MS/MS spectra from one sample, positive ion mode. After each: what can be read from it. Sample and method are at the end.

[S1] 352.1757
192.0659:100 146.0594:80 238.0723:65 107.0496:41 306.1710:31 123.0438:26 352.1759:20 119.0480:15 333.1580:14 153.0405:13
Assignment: Likely formula C18H25NO6 ([M+H]+, ion C18H26NO6+). Likely class: Carboxylic acids and derivatives. Retention time: 2.9 min.
Peak formulas, by exact mass: 107.0496 C7H7O+; 119.0480 C8H7O+; 123.0438 C7H7O2+; 146.0594 C9H8NO+; 192.0659 C10H10NO3+; 352.1759 C18H26NO6+ precursor

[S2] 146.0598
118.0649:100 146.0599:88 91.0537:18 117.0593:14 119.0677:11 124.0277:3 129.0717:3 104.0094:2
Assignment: Ion formula C9H8NO+; adduct and structure open. Retention time: 3.0 min.
Peak formulas, by exact mass: 91.0537 C7H7+ (C2HNO lost); 118.0649 C8H8N+ (CO lost); 146.0599 C9H8NO+ precursor

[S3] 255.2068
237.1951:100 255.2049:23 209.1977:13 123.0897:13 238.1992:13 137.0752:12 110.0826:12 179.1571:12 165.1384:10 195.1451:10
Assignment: Ion formula C14H27N2O2+; adduct and structure open. Retention time: 3.1 min.
Peak formulas, by exact mass: 165.1384 C10H17N2+ (C4H10O2 lost); 237.1951 C14H25N2O+ (H2O lost); 255.2049 C14H27N2O2+ precursor

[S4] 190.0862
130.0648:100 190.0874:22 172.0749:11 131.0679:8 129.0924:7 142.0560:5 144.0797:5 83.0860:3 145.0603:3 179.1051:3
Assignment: Likely formula C11H11NO2 ([M+H]+, ion C11H12NO2+). Likely class: Indoles and derivatives. Retention time: 3.2 min.
Candidates for C11H11NO2 [M+H]+, with the chance of each: Indole-3-propionic acid, O=C(O)CCc1c[nH]c2ccccc12: 0.26; other: 0.74
Peak formulas, by exact mass: 130.0648 C9H8N+ (C2H4O2 lost); 144.0797 C10H10N+ (CH2O2 lost); 172.0749 C11H10NO+ (H2O lost); 190.0874 C11H12NO2+ precursor

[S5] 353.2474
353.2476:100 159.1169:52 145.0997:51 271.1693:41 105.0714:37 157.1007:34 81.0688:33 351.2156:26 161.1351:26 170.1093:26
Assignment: Ion formula C24H33O2+; adduct and structure open. May be an in-source fragment. Retention time: 3.7 min.
Peak formulas, by exact mass: 81.0688 C6H9+; 157.1007 C12H13+; 159.1169 C12H15+; 170.1093 C13H14+•; 271.1693 C18H23O2+ (C6H10 lost); 353.2476 C24H33O2+ precursor

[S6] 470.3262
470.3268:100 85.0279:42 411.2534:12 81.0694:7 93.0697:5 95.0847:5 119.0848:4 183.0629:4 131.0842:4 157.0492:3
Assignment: Ion formula C29H44NO4+; adduct and structure open. Likely class: Fatty Acyls. Retention time: 5.1 min.
Peak formulas, by exact mass: 81.0694 C6H9+; 85.0279 C4H5O2+; 93.0697 C7H9+; 95.0847 C7H11+; 119.0848 C9H11+; 157.0492 C7H9O4+; 411.2534 C26H35O4+ (C3H9N lost); 470.3268 C29H44NO4+ precursor

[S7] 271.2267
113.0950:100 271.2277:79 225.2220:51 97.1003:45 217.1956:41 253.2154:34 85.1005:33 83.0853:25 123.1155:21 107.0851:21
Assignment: Likely formula C16H30O3 ([M+H]+, ion C16H31O3+). Retention time: 5.3 min.
Candidates for C16H30O3 [M+H]+, with the chance of each: 10-keto palmitic acid, CCCCCCC(=O)CCCCCCCCC(=O)O: 0.27; other: 0.73
Peak formulas, by exact mass: 83.0853 C6H11+; 85.1005 C6H13+; 97.1003 C7H13+; 107.0851 C8H11+; 113.0950 C7H13O+; 217.1956 C16H25+ (3 H2O lost); 225.2220 C15H29O+ (CH2O2 lost); 253.2154 C16H29O2+ (H2O lost); 271.2277 C16H31O3+ precursor

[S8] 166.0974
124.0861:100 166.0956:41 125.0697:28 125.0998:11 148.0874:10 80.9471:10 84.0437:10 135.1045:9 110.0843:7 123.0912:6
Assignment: Likely formula C8H11N3O ([M+H]+, ion C8H12N3O+). Likely class: Organonitrogen compounds. Retention time: 10.0 min.
Candidates for C8H11N3O [M+H]+, with the chance of each: N-(4,6-dimethylpyrimidin-2-yl)acetamide, CC(=O)Nc1nc(C)cc(C)n1: 0.05; N-(2,5-dimethylpyrimidin-4-yl)acetamide, CC(=O)Nc1nc(C)ncc1C (in silico): 0.05; other: 0.90
Peak formulas, by exact mass: 84.0437 C4H6NO+ (C4H6N2 lost); 123.0912 C7H11N2+ (HNCO lost); 124.0861 C6H10N3+ (C2H2O lost); 148.0874 C8H10N3+ (H2O lost); 166.0956 C8H12N3O+ precursor

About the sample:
Sample origin: Homo sapiens
Mass spectrometer: maXis
Recent antibiotic use: <1 month
Material: stool
Extract: ethanol extraction
Title: CMI - UVA Fecal Metabolomics 10.11.2018
Repository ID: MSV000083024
